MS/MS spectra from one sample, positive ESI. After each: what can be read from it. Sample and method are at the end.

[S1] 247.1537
67.0541 | 13 C5H7+
69.0697 | 8 C5H9+
79.0540 | 5 C6H7+
81.0697 | 28 C6H9+
83.0852 | 4 C6H11+
91.0537 | 16 C7H7+
93.0698 | 9 C7H9+
95.0852 | 5 C7H11+
97.0647 | 10 C6H9O+
98.9839 | 7
105.0695 | 17 C8H9+
107.0853 | 7 C8H11+
109.0643 | 10 C7H9O+
119.0852 | 19 C9H11+
120.0805 | 4
121.1009 | 10 C9H13+
123.1164 | 15 C9H15+
129.0693 | 4 C10H9+
133.1007 | 4 C10H13+
147.1163 | 56 C11H15+
157.1007 | 12 C12H13+ loss of H10O5
165.1269 | 28 C11H17O+ loss of CH6O4
170.0880 | 4
175.1107 | 16 C12H15O+ loss of H8O4
184.0632 | 3
193.1212 | 11 C12H17O2+ loss of 3 H2O
211.1317 | 4 C12H19O3+ loss of 2 H2O
229.1426 | 100 C12H21O4+ loss of H2O
Annotation: Ion C12H23O5+, likely [M+H]+ of C12H22O5; structure open. Observed at 4.7 min.
Candidates for C12H22O5 [M+H]+, with the chance of each: 3-hydroxydodecanedioic acid, O=C(O)CCCCCCCCC(O)CC(=O)O 30%; 6-hydroxydodecanedioic acid, O=C(O)CCCCCC(O)CCCCC(=O)O 8%; 5-hydroxydodecanedioic acid, O=C(O)CCCCCCC(O)CCCC(=O)O 5%; none of these 57%

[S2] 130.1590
57.0699 | 7 C4H9+ loss of C4H11N
72.9370 | 2
74.0233 | 11
74.0961 | 10 C4H12N+ loss of C4H8
76.0230 | 2
77.9986 | 4
81.9411 | 2
84.0441 | 3
84.0806 | 4
87.0039 | 13
88.1118 | 55 C5H14N+ loss of C3H6
113.9631 | 3
130.1587 | 100 precursor
Annotation: Composition C8H20N+; not identified further. Observed at 4.7 min.

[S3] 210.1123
55.0358 | 2
95.0850 | 6 C7H11+
96.0804 | 12 C6H10N+
100.0550 | 3
106.0650 | 3
110.0596 | 7 C6H8NO+
122.0966 | 3
123.0799 | 9 C8H11O+ loss of C3H5NO2
124.0754 | 100 C7H10NO+ loss of C4H6O2
138.0910 | 5 C8H12NO+ loss of C3H4O2
140.1064 | 4 C8H14NO+ loss of C3H2O2
164.1063 | 17 C10H14NO+ loss of CH2O2
165.0905 | 8 C10H13O2+ loss of CH3NO
167.0938 | 5
192.1007 | 13 C11H14NO2+ loss of H2O
210.1118 | 41 precursor
Annotation: Ion C11H16NO3+, likely [M+H]+ of C11H15NO3; structure open. Observed at 4.7 min.

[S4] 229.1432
55.0543 | 6 C4H7+
67.0539 | 15 C5H7+
79.0540 | 14 C6H7+
81.0697 | 39 C6H9+
83.0849 | 7 C6H11+
85.0648 | 14 C5H9O+
91.0538 | 10 C7H7+
97.0647 | 9 C6H9O+
105.0692 | 8 C8H9+
107.0853 | 26 C8H11+
107.9712 | 9
109.0646 | 100 C7H9O+
109.1009 | 10 C8H13+
119.0855 | 11 C9H11+
123.0802 | 29 C8H11O+
123.1163 | 19 C9H15+
135.0799 | 38 C9H11O+ loss of C3H10O3
147.1157 | 11 C11H15+ loss of CH6O4
151.1111 | 9 C10H15O+ loss of C2H6O3
165.1268 | 13 C11H17O+ loss of CH2O2 + H2O
169.0855 | 33 C9H13O3+ loss of C3H8O
175.1113 | 13 C12H15O+ loss of 3 H2O
193.1213 | 22 C12H17O2+ loss of 2 H2O
211.1323 | 9 C12H19O3+ loss of H2O
229.1422 | 21 precursor
Annotation: Composition C12H21O4+; not identified further. Observed at 4.8 min.

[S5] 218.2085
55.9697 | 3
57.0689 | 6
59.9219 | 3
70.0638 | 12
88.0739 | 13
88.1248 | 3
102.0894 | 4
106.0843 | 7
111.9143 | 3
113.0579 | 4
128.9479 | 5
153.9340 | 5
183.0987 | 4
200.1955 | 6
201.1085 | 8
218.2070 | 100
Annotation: Unknown. Observed at 4.8 min.

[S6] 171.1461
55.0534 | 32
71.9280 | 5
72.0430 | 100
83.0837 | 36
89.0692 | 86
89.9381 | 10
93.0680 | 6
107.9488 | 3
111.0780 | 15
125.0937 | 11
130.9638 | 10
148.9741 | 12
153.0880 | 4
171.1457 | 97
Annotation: Not annotated. Observed at 4.8 min.

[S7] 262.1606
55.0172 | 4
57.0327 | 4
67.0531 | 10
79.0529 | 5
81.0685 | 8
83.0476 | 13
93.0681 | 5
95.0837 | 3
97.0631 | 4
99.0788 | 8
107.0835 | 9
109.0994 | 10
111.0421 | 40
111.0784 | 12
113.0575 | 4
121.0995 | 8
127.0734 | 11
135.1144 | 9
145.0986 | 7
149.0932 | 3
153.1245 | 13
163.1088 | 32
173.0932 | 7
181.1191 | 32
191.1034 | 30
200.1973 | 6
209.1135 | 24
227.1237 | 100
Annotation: No annotation. Observed at 4.8 min.

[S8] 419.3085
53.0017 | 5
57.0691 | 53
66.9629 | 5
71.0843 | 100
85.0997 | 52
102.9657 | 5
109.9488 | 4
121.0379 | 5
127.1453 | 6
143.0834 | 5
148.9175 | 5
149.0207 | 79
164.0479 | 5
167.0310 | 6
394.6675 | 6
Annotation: Unassigned. Observed at 4.9 min.

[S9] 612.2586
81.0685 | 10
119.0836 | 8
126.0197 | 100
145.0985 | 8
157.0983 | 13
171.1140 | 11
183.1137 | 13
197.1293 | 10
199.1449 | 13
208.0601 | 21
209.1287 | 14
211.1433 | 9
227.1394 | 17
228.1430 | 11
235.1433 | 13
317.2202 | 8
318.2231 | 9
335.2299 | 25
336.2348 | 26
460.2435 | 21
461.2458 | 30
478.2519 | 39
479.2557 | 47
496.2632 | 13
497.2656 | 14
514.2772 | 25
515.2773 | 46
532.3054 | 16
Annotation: No annotation. Observed at 4.9 min.

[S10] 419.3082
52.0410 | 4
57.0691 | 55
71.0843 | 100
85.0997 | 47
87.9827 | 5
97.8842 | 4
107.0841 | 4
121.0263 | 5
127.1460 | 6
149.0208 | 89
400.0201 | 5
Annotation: Unknown. Observed at 5.1 min.

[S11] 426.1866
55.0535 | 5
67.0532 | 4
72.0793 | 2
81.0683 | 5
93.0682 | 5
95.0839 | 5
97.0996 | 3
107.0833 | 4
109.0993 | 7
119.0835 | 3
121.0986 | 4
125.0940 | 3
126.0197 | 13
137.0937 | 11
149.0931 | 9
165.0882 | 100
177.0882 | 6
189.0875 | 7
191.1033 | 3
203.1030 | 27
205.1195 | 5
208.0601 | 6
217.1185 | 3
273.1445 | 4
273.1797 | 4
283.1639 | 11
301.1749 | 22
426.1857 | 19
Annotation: No annotation. Observed at 5.4 min.

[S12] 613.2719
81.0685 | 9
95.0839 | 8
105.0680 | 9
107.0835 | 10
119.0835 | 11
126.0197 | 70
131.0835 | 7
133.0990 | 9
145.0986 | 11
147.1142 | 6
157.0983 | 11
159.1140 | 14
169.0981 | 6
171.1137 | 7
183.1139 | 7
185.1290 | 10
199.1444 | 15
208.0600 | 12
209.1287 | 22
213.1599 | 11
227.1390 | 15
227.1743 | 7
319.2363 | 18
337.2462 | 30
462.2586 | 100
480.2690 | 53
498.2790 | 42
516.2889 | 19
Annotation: No annotation. Observed at 5.4 min.

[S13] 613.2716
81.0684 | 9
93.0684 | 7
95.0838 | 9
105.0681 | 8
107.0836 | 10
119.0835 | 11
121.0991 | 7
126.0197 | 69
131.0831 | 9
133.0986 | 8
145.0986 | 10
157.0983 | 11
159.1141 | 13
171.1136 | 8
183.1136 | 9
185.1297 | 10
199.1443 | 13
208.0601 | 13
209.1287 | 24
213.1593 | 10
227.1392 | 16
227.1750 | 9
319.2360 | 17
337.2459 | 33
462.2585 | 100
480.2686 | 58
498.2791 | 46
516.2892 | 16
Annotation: Unknown. Observed at 5.5 min.

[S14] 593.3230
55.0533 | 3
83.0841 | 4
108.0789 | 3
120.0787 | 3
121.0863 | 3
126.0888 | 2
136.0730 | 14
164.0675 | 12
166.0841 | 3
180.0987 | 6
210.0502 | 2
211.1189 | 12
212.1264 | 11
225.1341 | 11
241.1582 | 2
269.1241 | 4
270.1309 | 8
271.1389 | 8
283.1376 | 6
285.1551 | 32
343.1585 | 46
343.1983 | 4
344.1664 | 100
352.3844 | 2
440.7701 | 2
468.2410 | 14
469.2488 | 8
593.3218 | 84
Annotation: No annotation. Observed at 5.5 min.

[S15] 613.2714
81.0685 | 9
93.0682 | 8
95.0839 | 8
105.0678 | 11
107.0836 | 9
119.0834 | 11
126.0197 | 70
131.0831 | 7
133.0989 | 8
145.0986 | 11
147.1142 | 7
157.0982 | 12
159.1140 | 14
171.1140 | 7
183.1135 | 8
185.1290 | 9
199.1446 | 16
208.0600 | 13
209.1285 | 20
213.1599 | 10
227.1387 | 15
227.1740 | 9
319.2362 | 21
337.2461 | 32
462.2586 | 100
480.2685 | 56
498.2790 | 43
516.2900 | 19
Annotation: Unassigned. Observed at 5.6 min.

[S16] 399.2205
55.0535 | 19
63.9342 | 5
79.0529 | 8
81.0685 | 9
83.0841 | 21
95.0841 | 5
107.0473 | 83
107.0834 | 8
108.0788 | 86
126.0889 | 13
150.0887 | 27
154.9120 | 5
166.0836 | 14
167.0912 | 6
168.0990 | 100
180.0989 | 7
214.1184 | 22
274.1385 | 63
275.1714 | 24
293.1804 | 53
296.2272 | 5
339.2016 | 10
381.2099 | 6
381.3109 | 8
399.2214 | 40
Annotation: Unknown. Observed at 5.8 min.

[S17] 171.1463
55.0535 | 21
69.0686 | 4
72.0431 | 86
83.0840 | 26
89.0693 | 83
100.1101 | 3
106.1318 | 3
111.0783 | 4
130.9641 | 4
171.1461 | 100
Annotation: No confident match or formula. Observed at 6.1 min.

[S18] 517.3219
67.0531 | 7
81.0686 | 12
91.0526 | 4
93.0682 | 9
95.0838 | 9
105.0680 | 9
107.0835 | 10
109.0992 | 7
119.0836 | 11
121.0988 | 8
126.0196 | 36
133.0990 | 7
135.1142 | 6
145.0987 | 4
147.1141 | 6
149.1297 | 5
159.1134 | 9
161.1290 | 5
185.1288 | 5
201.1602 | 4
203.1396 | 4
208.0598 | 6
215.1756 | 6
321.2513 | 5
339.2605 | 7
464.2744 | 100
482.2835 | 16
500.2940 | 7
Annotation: Unassigned. Observed at 6.1 min.

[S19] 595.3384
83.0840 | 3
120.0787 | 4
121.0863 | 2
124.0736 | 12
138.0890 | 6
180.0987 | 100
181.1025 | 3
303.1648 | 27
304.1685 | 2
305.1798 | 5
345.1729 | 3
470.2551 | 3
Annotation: Not annotated. Observed at 6.2 min.

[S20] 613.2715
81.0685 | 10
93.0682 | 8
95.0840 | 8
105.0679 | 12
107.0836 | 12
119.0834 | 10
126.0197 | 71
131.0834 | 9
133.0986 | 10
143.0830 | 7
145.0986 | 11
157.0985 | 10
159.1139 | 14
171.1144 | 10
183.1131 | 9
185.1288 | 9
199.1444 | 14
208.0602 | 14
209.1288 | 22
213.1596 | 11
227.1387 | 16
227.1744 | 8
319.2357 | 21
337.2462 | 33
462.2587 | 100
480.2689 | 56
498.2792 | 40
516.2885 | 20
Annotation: Unassigned. Observed at 6.2 min.

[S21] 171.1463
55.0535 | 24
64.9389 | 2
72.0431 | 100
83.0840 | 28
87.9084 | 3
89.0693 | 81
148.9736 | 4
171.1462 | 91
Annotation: Unassigned. Observed at 6.2 min.

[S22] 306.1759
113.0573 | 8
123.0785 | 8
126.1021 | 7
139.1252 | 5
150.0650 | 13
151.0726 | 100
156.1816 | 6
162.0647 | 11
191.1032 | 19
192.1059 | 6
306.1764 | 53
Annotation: No annotation. Observed at 6.4 min.

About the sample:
Source: Mus musculus
Instrument: Q Exactive
Project: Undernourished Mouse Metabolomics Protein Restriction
